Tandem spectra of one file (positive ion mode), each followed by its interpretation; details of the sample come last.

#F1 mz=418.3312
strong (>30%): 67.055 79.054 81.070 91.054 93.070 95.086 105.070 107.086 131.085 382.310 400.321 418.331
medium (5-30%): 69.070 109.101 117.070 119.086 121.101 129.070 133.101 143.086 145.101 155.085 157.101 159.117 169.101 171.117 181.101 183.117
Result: The ion is C26H44NO3+. It comes off at 2.1 min.
Peak formulas, by exact mass: 418.331 = C26H44NO3+ (precursor) | 400.321 = C26H42NO2+ (H2O lost) | 382.310 = C26H40NO+ (2 H2O lost) | 183.117 = C14H15+ | 181.101 = C14H13+ | 171.117 = C13H15+ | 169.101 = C13H13+ | 159.117 = C12H15+ | 157.101 = C12H13+ | 155.085 = C12H11+ | 145.101 = C11H13+ | 143.086 = C11H11+ | 133.101 = C10H13+ | 131.085 = C10H11+ | 129.070 = C10H9+ | 121.101 = C9H13+ | 119.086 = C9H11+ | 117.070 = C9H9+ | 109.101 = C8H13+ | 107.086 = C8H11+ | 105.070 = C8H9+ | 95.086 = C7H11+ | 93.070 = C7H9+ | 91.054 = C7H7+ | 81.070 = C6H9+ | 79.054 = C6H7+ | 69.070 = C5H9+ | 67.055 = C5H7+

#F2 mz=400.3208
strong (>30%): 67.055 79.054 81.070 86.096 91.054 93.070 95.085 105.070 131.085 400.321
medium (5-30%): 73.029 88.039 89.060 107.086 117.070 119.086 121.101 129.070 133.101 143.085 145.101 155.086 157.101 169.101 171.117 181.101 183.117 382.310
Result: The ion is C26H42NO2+. May be an in-source fragment of F1. It comes off at 2.2 min.
Peak formulas, by exact mass: 400.321 = C26H42NO2+ (precursor) | 382.310 = C26H40NO+ (H2O lost) | 183.117 = C14H15+ | 181.101 = C14H13+ | 171.117 = C13H15+ | 169.101 = C13H13+ | 157.101 = C12H13+ | 155.086 = C12H11+ | 145.101 = C11H13+ | 143.085 = C11H11+ | 133.101 = C10H13+ | 131.085 = C10H11+ | 129.070 = C10H9+ | 121.101 = C9H13+ | 119.086 = C9H11+ | 117.070 = C9H9+ | 107.086 = C8H11+ | 105.070 = C8H9+ | 95.085 = C7H11+ | 93.070 = C7H9+ | 91.054 = C7H7+ | 88.039 = C3H6NO2+ | 86.096 = C5H12N+ | 81.070 = C6H9+ | 79.054 = C6H7+ | 73.029 = C3H5O2+ | 67.055 = C5H7+

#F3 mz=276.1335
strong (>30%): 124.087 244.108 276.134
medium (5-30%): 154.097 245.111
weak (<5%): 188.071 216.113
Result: Ion C14H18N3O3+, likely [M+H]+ of C14H17N3O3; structure open. Class: Benzodioxoles. It comes off at 2.2 min.
Peak formulas, by exact mass: 276.134 = C14H18N3O3+ (precursor) | 244.108 = C13H14N3O2+ (CH4O lost) | 154.097 = C7H12N3O+ (C7H6O2 lost) | 124.087 = C6H10N3+ (C8H8O3 lost)

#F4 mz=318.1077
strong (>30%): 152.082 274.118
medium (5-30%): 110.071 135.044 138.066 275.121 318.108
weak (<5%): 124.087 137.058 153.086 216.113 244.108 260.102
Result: Best formula C15H15N3O5 as [M+H]+; not identified further. It comes off at 2.2 min.
Peak formulas, by exact mass: 318.108 = C15H16N3O5+ (precursor) | 274.118 = C14H16N3O3+ (CO2 lost) | 216.113 = C12H14N3O+ (C3H2O4 lost) | 152.082 = C7H10N3O+ (C8H6O4 lost) | 138.066 = C6H8N3O+ (C9H8O4 lost) | 135.044 = C8H7O2+ (C7H9N3O3 lost) | 110.071 = C5H8N3+

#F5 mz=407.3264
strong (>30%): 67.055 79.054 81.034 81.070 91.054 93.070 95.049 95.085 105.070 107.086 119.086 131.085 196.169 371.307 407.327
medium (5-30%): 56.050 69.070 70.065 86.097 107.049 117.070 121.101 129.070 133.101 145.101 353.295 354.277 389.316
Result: Ion formula probably C24H43N2O3+. It comes off at 2.2 min.
Peak formulas, by exact mass: 407.327 = C24H43N2O3+ (precursor) | 389.316 = C24H41N2O2+ (H2O lost) | 371.307 = C24H39N2O+ (2 H2O lost) | 353.295 = C24H37N2+ (3 H2O lost) | 196.169 = C12H22NO+ | 145.101 = C11H13+ | 133.101 = C10H13+ | 131.085 = C10H11+ | 129.070 = C10H9+ | 121.101 = C9H13+ | 119.086 = C9H11+ | 117.070 = C9H9+ | 107.086 = C8H11+ | 107.049 = C7H7O+ | 105.070 = C8H9+ | 95.085 = C7H11+ | 95.049 = C6H7O+ | 93.070 = C7H9+ | 91.054 = C7H7+ | 86.097 = C5H12N+ | 81.070 = C6H9+ | 81.034 = C5H5O+ | 79.054 = C6H7+ | 70.065 = C4H8N+ | 69.070 = C5H9+ | 67.055 = C5H7+ | 56.050 = C3H6N+

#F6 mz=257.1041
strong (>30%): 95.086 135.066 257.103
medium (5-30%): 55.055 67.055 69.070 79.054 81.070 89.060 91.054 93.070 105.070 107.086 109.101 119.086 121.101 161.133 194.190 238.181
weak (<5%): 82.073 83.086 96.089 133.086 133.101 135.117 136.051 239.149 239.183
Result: The ion is C13H13N4O2+. Possibly formed in the source. It comes off at 2.3 min.
Peak formulas, by exact mass: 257.103 = C13H13N4O2+ (precursor) | 136.051 = C6H6N3O+ (C7H7NO lost) | 135.066 = C6H7N4+ (C7H6O2 lost) | 119.086 = C9H11+ (C4H2N4O2 lost) | 105.070 = C8H9+ (C5H4N4O2 lost) | 93.070 = C7H9+ (C6H4N4O2 lost) | 91.054 = C7H7+ (C6H6N4O2 lost) | 81.070 = C6H9+ (C7H4N4O2 lost) | 79.054 = C6H7+ (C7H6N4O2 lost) | 69.070 = C5H9+ (C8H4N4O2 lost) | 67.055 = C5H7+ (C8H6N4O2 lost) | 55.055 = C4H7+

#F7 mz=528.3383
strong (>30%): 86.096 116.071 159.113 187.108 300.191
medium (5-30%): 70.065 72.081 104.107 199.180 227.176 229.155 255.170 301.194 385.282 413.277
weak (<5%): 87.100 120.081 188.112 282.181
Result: Ion C25H46N5O7+, likely [M+H]+ of C25H45N5O7; structure open. It comes off at 2.3 min.
Peak formulas, by exact mass: 413.277 = C20H37N4O5+ (C5H9NO2 lost) | 385.282 = C19H37N4O4+ (C6H9NO3 lost) | 300.191 = C14H26N3O4+ | 255.170 = C13H23N2O3+ | 229.155 = C11H21N2O3+ | 227.176 = C12H23N2O2+ | 199.180 = C11H23N2O+ | 187.108 = C8H15N2O3+ | 159.113 = C7H15N2O2+ | 116.071 = C5H10NO2+ | 104.107 = C5H14NO+ | 86.096 = C5H12N+ | 72.081 = C4H10N+ | 70.065 = C4H8N+

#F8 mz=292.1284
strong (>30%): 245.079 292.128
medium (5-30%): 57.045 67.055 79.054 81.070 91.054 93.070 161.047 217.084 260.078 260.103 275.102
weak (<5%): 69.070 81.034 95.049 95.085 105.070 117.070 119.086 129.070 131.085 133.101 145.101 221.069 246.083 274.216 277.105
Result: Ion C14H18N3O4+, likely [M+H]+ of C14H17N3O4; structure open. It comes off at 2.3 min.
Peak formulas, by exact mass: 292.128 = C14H18N3O4+ (precursor) | 275.102 = C14H15N2O4+ (NH3 lost) | 260.103 = C13H14N3O3+ (CH4O lost) | 260.078 = C13H12N2O4+• | 245.079 = C12H11N3O3+• | 217.084 = C11H11N3O2+• | 161.047 = C9H7NO2+• | 145.101 = C11H13+ (C3H5N3O4 lost) | 131.085 = C10H11+ (C4H7N3O4 lost) | 129.070 = C10H9+ (C4H9N3O4 lost) | 119.086 = C9H11+ (C5H7N3O4 lost) | 117.070 = C9H9+ (C5H9N3O4 lost) | 105.070 = C8H9+ (C6H9N3O4 lost) | 95.085 = C7H11+ (C7H7N3O4 lost) | 95.049 = C6H7O+ (C8H11N3O3 lost) | 93.070 = C7H9+ (C7H9N3O4 lost) | 91.054 = C7H7+ | 81.070 = C6H9+ | 79.054 = C6H7+ | 69.070 = C5H9+ | 67.055 = C5H7+ | 57.045 = C2H5N2+

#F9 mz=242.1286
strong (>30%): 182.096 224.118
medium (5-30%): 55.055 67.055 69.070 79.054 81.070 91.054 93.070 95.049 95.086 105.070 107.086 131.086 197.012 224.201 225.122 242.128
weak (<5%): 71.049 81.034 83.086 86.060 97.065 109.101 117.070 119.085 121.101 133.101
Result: Ion C14H16N3O+, likely [M+H]+ of C14H15N3O; structure open. It comes off at 2.4 min.
Peak formulas, by exact mass: 242.128 = C14H16N3O+ (precursor) | 224.118 = C14H14N3+ (H2O lost) | 182.096 = C13H12N+ (CH4N2O lost) | 131.086 = C10H11+ (C4H5N3O lost) | 119.085 = C9H11+ (C5H5N3O lost) | 107.086 = C8H11+ (C6H5N3O lost) | 105.070 = C8H9+ (C6H7N3O lost) | 95.086 = C7H11+ (C7H5N3O lost) | 95.049 = C6H7O+ (C8H9N3 lost) | 93.070 = C7H9+ (C7H7N3O lost) | 91.054 = C7H7+ (C7H9N3O lost) | 86.060 = C4H8NO+ (C10H8N2 lost) | 83.086 = C6H11+ (C8H5N3O lost) | 81.070 = C6H9+ (C8H7N3O lost) | 79.054 = C6H7+ (C8H9N3O lost) | 69.070 = C5H9+ (C9H7N3O lost) | 67.055 = C5H7+ (C9H9N3O lost) | 55.055 = C4H7+ (C10H9N3O lost)

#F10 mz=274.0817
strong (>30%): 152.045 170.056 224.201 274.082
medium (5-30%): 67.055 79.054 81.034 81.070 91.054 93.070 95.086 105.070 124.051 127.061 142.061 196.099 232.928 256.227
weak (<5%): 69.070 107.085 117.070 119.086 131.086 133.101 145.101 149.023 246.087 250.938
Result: Ion C13H12N3O4+, likely [M+H]+ of C13H11N3O4; structure open. It comes off at 2.4 min.
Peak formulas, by exact mass: 274.082 = C13H12N3O4+ (precursor) | 246.087 = C12H12N3O3+ (CO lost) | 170.056 = C6H8N3O3+ (C7H4O lost) | 152.045 = C6H6N3O2+ (C7H6O2 lost) | 142.061 = C5H8N3O2+ (C8H4O2 lost) | 131.086 = C10H11+ (C3HN3O4 lost) | 124.051 = C5H6N3O+ (C8H6O3 lost) | 117.070 = C9H9+ (C4H3N3O4 lost) | 105.070 = C8H9+ (C5H3N3O4 lost) | 93.070 = C7H9+ (C6H3N3O4 lost) | 91.054 = C7H7+ (C6H5N3O4 lost) | 81.034 = C5H5O+ (C8H7N3O3 lost) | 79.054 = C6H7+ (C7H5N3O4 lost) | 67.055 = C5H7+

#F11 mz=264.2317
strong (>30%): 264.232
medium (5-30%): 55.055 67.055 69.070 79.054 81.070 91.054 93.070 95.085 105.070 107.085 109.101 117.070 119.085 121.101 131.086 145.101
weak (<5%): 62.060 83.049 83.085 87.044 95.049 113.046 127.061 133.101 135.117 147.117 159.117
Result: The ion is C17H30NO+. It comes off at 2.4 min.
Peak formulas, by exact mass: 264.232 = C17H30NO+ (precursor) | 147.117 = C11H15+ (C6H15NO lost) | 145.101 = C11H13+ (C6H17NO lost) | 135.117 = C10H15+ (C7H15NO lost) | 133.101 = C10H13+ (C7H17NO lost) | 131.086 = C10H11+ (C7H19NO lost) | 121.101 = C9H13+ (C8H17NO lost) | 119.085 = C9H11+ (C8H19NO lost) | 117.070 = C9H9+ (C8H21NO lost) | 109.101 = C8H13+ (C9H17NO lost) | 107.085 = C8H11+ (C9H19NO lost) | 105.070 = C8H9+ (C9H21NO lost) | 95.085 = C7H11+ (C10H19NO lost) | 95.049 = C6H7O+ (C11H23N lost) | 93.070 = C7H9+ (C10H21NO lost) | 91.054 = C7H7+ (C10H23NO lost) | 83.085 = C6H11+ (C11H19NO lost) | 83.049 = C5H7O+ (C12H23N lost) | 81.070 = C6H9+ (C11H21NO lost) | 79.054 = C6H7+ (C11H23NO lost) | 69.070 = C5H9+ (C12H21NO lost) | 67.055 = C5H7+ (C12H23NO lost) | 62.060 = C2H8NO+ | 55.055 = C4H7+

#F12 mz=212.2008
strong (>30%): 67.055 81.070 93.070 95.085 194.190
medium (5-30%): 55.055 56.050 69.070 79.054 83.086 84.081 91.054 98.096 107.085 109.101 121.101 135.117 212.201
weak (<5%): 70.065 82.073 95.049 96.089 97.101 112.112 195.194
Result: Ion C13H26NO+, likely [M+H]+ of C13H25NO; structure open. It comes off at 2.4 min.
Peak formulas, by exact mass: 212.201 = C13H26NO+ (precursor) | 194.190 = C13H24N+ (H2O lost) | 135.117 = C10H15+ (C3H11NO lost) | 109.101 = C8H13+ (C5H13NO lost) | 107.085 = C8H11+ (C5H15NO lost) | 98.096 = C6H12N+ (C7H14O lost) | 95.085 = C7H11+ (C6H15NO lost) | 93.070 = C7H9+ (C6H17NO lost) | 91.054 = C7H7+ (C6H19NO lost) | 84.081 = C5H10N+ (C8H16O lost) | 83.086 = C6H11+ (C7H15NO lost) | 81.070 = C6H9+ (C7H17NO lost) | 79.054 = C6H7+ (C7H19NO lost) | 69.070 = C5H9+ (C8H17NO lost) | 67.055 = C5H7+ (C8H19NO lost) | 56.050 = C3H6N+ (C10H20O lost) | 55.055 = C4H7+ (C9H19NO lost)

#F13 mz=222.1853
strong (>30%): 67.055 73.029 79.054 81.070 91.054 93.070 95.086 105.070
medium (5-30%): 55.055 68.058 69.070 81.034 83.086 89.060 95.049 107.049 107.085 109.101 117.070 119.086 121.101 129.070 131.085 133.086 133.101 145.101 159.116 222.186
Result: The ion is C14H24NO+. It comes off at 2.4 min.
Peak formulas, by exact mass: 222.186 = C14H24NO+ (precursor) | 159.116 = C12H15+ (C2H9NO lost) | 145.101 = C11H13+ (C3H11NO lost) | 133.101 = C10H13+ (C4H11NO lost) | 121.101 = C9H13+ (C5H11NO lost) | 119.086 = C9H11+ (C5H13NO lost) | 117.070 = C9H9+ (C5H15NO lost) | 109.101 = C8H13+ (C6H11NO lost) | 107.085 = C8H11+ (C6H13NO lost) | 107.049 = C7H7O+ (C7H17N lost) | 105.070 = C8H9+ (C6H15NO lost) | 95.086 = C7H11+ (C7H13NO lost) | 95.049 = C6H7O+ (C8H17N lost) | 93.070 = C7H9+ (C7H15NO lost) | 91.054 = C7H7+ (C7H17NO lost) | 83.086 = C6H11+ (C8H13NO lost) | 81.070 = C6H9+ (C8H15NO lost) | 81.034 = C5H5O+ (C9H19N lost) | 79.054 = C6H7+ (C8H17NO lost) | 69.070 = C5H9+ (C9H15NO lost) | 67.055 = C5H7+ (C9H17NO lost) | 55.055 = C4H7+ (C10H17NO lost)

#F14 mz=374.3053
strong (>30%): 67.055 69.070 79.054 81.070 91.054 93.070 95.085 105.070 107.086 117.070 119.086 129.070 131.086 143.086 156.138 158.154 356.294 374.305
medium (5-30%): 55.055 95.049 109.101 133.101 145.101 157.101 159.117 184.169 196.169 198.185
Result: The ion is C24H40NO2+. It comes off at 2.5 min.
Peak formulas, by exact mass: 374.305 = C24H40NO2+ (precursor) | 356.294 = C24H38NO+ (H2O lost) | 198.185 = C12H24NO+ (C12H16O lost) | 196.169 = C12H22NO+ (C12H18O lost) | 184.169 = C11H22NO+ (C13H18O lost) | 159.117 = C12H15+ | 158.154 = C9H20NO+ | 157.101 = C12H13+ | 156.138 = C9H18NO+ | 145.101 = C11H13+ | 143.086 = C11H11+ | 133.101 = C10H13+ | 131.086 = C10H11+ | 129.070 = C10H9+ | 119.086 = C9H11+ | 117.070 = C9H9+ | 109.101 = C8H13+ | 107.086 = C8H11+ | 105.070 = C8H9+ | 95.085 = C7H11+ | 95.049 = C6H7O+ | 93.070 = C7H9+ | 91.054 = C7H7+ | 81.070 = C6H9+ | 79.054 = C6H7+ | 69.070 = C5H9+ | 67.055 = C5H7+ | 55.055 = C4H7+

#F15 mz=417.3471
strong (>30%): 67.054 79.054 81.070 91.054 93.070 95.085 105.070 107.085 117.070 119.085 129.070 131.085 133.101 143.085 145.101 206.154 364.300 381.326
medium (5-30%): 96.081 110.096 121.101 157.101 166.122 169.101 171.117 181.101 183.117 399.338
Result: Ion formula probably C26H45N2O2+. It comes off at 2.5 min.
Peak formulas, by exact mass: 399.338 = C26H43N2O+ (H2O lost) | 381.326 = C26H41N2+ (2 H2O lost) | 364.300 = C26H38N+ (2 H2O + NH3 lost) | 206.154 = C13H20NO+ | 183.117 = C14H15+ | 181.101 = C14H13+ | 171.117 = C13H15+ | 169.101 = C13H13+ | 166.122 = C10H16NO+ | 157.101 = C12H13+ | 145.101 = C11H13+ | 143.085 = C11H11+ | 133.101 = C10H13+ | 131.085 = C10H11+ | 129.070 = C10H9+ | 121.101 = C9H13+ | 119.085 = C9H11+ | 117.070 = C9H9+ | 110.096 = C7H12N+ | 107.085 = C8H11+ | 105.070 = C8H9+ | 96.081 = C6H10N+ | 95.085 = C7H11+ | 93.070 = C7H9+ | 91.054 = C7H7+ | 81.070 = C6H9+ | 79.054 = C6H7+ | 67.054 = C5H7+

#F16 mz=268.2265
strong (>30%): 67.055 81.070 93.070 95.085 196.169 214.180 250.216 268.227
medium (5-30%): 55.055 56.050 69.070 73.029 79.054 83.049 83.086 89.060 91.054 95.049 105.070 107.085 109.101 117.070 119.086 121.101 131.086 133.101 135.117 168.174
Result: The ion is C16H30NO2+. It comes off at 2.5 min.
Peak formulas, by exact mass: 268.227 = C16H30NO2+ (precursor) | 250.216 = C16H28NO+ (H2O lost) | 214.180 = C12H24NO2+ (C4H6 lost) | 196.169 = C12H22NO+ (C4H8O lost) | 168.174 = C11H22N+ (C5H8O2 lost) | 135.117 = C10H15+ (C6H15NO2 lost) | 133.101 = C10H13+ (C6H17NO2 lost) | 131.086 = C10H11+ (C6H19NO2 lost) | 121.101 = C9H13+ (C7H17NO2 lost) | 119.086 = C9H11+ (C7H19NO2 lost) | 117.070 = C9H9+ (C7H21NO2 lost) | 109.101 = C8H13+ (C8H17NO2 lost) | 107.085 = C8H11+ (C8H19NO2 lost) | 105.070 = C8H9+ (C8H21NO2 lost) | 95.085 = C7H11+ (C9H19NO2 lost) | 95.049 = C6H7O+ (C10H23NO lost) | 93.070 = C7H9+ (C9H21NO2 lost) | 91.054 = C7H7+ (C9H23NO2 lost) | 83.086 = C6H11+ (C10H19NO2 lost) | 83.049 = C5H7O+ (C11H23NO lost) | 81.070 = C6H9+ (C10H21NO2 lost) | 79.054 = C6H7+ (C10H23NO2 lost) | 73.029 = C3H5O2+ (C13H25N lost) | 69.070 = C5H9+ (C11H21NO2 lost) | 67.055 = C5H7+ | 56.050 = C3H6N+ | 55.055 = C4H7+

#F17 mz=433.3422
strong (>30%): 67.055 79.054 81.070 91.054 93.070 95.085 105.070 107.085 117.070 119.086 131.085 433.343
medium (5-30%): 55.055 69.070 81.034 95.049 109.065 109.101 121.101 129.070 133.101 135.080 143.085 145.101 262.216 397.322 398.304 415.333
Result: The ion is C26H45N2O3+. It comes off at 2.5 min.
Peak formulas, by exact mass: 433.343 = C26H45N2O3+ (precursor) | 415.333 = C26H43N2O2+ (H2O lost) | 398.304 = C26H40NO2+ (H2O + NH3 lost) | 397.322 = C26H41N2O+ (2 H2O lost) | 262.216 = C17H28NO+ (C9H17NO2 lost) | 145.101 = C11H13+ | 143.085 = C11H11+ | 135.080 = C9H11O+ | 133.101 = C10H13+ | 131.085 = C10H11+ | 129.070 = C10H9+ | 121.101 = C9H13+ | 119.086 = C9H11+ | 117.070 = C9H9+ | 109.101 = C8H13+ | 109.065 = C7H9O+ | 107.085 = C8H11+ | 105.070 = C8H9+ | 95.085 = C7H11+ | 95.049 = C6H7O+ | 93.070 = C7H9+ | 91.054 = C7H7+ | 81.070 = C6H9+ | 81.034 = C5H5O+ | 79.054 = C6H7+ | 69.070 = C5H9+ | 67.055 = C5H7+ | 55.055 = C4H7+

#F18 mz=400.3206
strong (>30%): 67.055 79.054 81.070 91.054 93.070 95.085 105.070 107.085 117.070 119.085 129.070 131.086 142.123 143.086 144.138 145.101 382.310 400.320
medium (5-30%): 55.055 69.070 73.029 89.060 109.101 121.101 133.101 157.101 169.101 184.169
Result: The ion is C26H42NO2+. It comes off at 2.5 min.
Peak formulas, by exact mass: 400.320 = C26H42NO2+ (precursor) | 382.310 = C26H40NO+ (H2O lost) | 184.169 = C11H22NO+ | 169.101 = C13H13+ | 157.101 = C12H13+ | 145.101 = C11H13+ | 144.138 = C8H18NO+ | 143.086 = C11H11+ | 142.123 = C8H16NO+ | 133.101 = C10H13+ | 131.086 = C10H11+ | 129.070 = C10H9+ | 121.101 = C9H13+ | 119.085 = C9H11+ | 117.070 = C9H9+ | 109.101 = C8H13+ | 107.085 = C8H11+ | 105.070 = C8H9+ | 95.085 = C7H11+ | 93.070 = C7H9+ | 91.054 = C7H7+ | 81.070 = C6H9+ | 79.054 = C6H7+ | 73.029 = C3H5O2+ | 69.070 = C5H9+ | 67.055 = C5H7+ | 55.055 = C4H7+

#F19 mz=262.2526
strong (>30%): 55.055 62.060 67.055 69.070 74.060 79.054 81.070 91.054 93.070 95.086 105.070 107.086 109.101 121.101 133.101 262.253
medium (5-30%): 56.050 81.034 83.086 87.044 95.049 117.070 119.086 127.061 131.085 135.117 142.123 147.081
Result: The ion is C18H32N+. It comes off at 2.5 min.
Possible structures for C18H31N [M+H]+ (probability): octadeca-6,9,12,15-tetraen-1-amine, CCC=CCC=CCC=CCC=CCCCCCN, p=21% | not listed, p=79%
Peak formulas, by exact mass: 262.253 = C18H32N+ (precursor) | 135.117 = C10H15+ (C8H17N lost) | 133.101 = C10H13+ (C8H19N lost) | 131.085 = C10H11+ (C8H21N lost) | 121.101 = C9H13+ (C9H19N lost) | 119.086 = C9H11+ (C9H21N lost) | 117.070 = C9H9+ (C9H23N lost) | 109.101 = C8H13+ (C10H19N lost) | 107.086 = C8H11+ (C10H21N lost) | 105.070 = C8H9+ (C10H23N lost) | 95.086 = C7H11+ (C11H21N lost) | 93.070 = C7H9+ (C11H23N lost) | 91.054 = C7H7+ (C11H25N lost) | 83.086 = C6H11+ (C12H21N lost) | 81.070 = C6H9+ (C12H23N lost) | 79.054 = C6H7+ (C12H25N lost) | 69.070 = C5H9+ (C13H23N lost) | 67.055 = C5H7+ (C13H25N lost) | 56.050 = C3H6N+ | 55.055 = C4H7+

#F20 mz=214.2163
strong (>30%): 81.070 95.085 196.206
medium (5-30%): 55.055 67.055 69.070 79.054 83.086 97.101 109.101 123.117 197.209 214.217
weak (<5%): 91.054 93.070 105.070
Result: Ion C13H28NO+, likely [M+H]+ of C13H27NO; structure open. It comes off at 2.6 min.
Peak formulas, by exact mass: 214.217 = C13H28NO+ (precursor) | 196.206 = C13H26N+ (H2O lost) | 109.101 = C8H13+ (C5H15NO lost) | 97.101 = C7H13+ (C6H15NO lost) | 95.085 = C7H11+ (C6H17NO lost) | 83.086 = C6H11+ (C7H17NO lost) | 81.070 = C6H9+ (C7H19NO lost) | 79.054 = C6H7+ (C7H21NO lost) | 69.070 = C5H9+ (C8H19NO lost) | 67.055 = C5H7+ (C8H21NO lost) | 55.055 = C4H7+ (C9H21NO lost)

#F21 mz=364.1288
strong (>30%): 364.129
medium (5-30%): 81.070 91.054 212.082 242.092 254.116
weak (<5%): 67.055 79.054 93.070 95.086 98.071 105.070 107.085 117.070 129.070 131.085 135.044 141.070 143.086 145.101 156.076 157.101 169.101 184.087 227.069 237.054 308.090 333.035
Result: The ion is C20H18N3O4+. Another ion of the same compound would help confirm this. It comes off at 2.6 min.
Peak formulas, by exact mass: 364.129 = C20H18N3O4+ (precursor) | 308.090 = C18H14NO4+ (C2H4N2 lost) | 254.116 = C16H16NO2+ (C4H2N2O2 lost) | 242.092 = C13H12N3O2+ (C7H6O2 lost) | 237.054 = C15H9O3+ (C5H9N3O lost) | 227.069 = C14H11O3+ (C6H7N3O lost) | 212.082 = C12H10N3O+ (C8H8O3 lost) | 184.087 = C11H10N3+ (C9H8O4 lost) | 169.101 = C13H13+ (C7H5N3O4 lost) | 157.101 = C12H13+ | 156.076 = C6H10N3O2+ | 145.101 = C11H13+ | 143.086 = C11H11+ | 141.070 = C11H9+ | 135.044 = C8H7O2+ | 131.085 = C10H11+ | 129.070 = C10H9+ | 117.070 = C9H9+ | 107.085 = C8H11+ | 105.070 = C8H9+ | 98.071 = C4H8N3+ | 95.086 = C7H11+ | 93.070 = C7H9+ | 91.054 = C7H7+ | 81.070 = C6H9+ | 79.054 = C6H7+ | 67.055 = C5H7+

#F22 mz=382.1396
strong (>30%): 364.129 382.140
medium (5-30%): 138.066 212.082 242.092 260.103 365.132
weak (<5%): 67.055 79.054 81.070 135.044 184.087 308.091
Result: Ion C20H20N3O5+, likely [M+H]+ of C20H19N3O5; structure open. It comes off at 2.6 min.
Peak formulas, by exact mass: 382.140 = C20H20N3O5+ (precursor) | 364.129 = C20H18N3O4+ (H2O lost) | 260.103 = C13H14N3O3+ (C7H6O2 lost) | 242.092 = C13H12N3O2+ (C7H8O3 lost) | 212.082 = C12H10N3O+ (C8H10O4 lost) | 138.066 = C6H8N3O+

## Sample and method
Source given for the study: environmental samples
Instrument: Q Exactive
Preparation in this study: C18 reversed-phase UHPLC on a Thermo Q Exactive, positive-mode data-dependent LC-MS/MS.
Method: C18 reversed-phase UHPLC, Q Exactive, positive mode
Title: EMP 500 Metabolomics
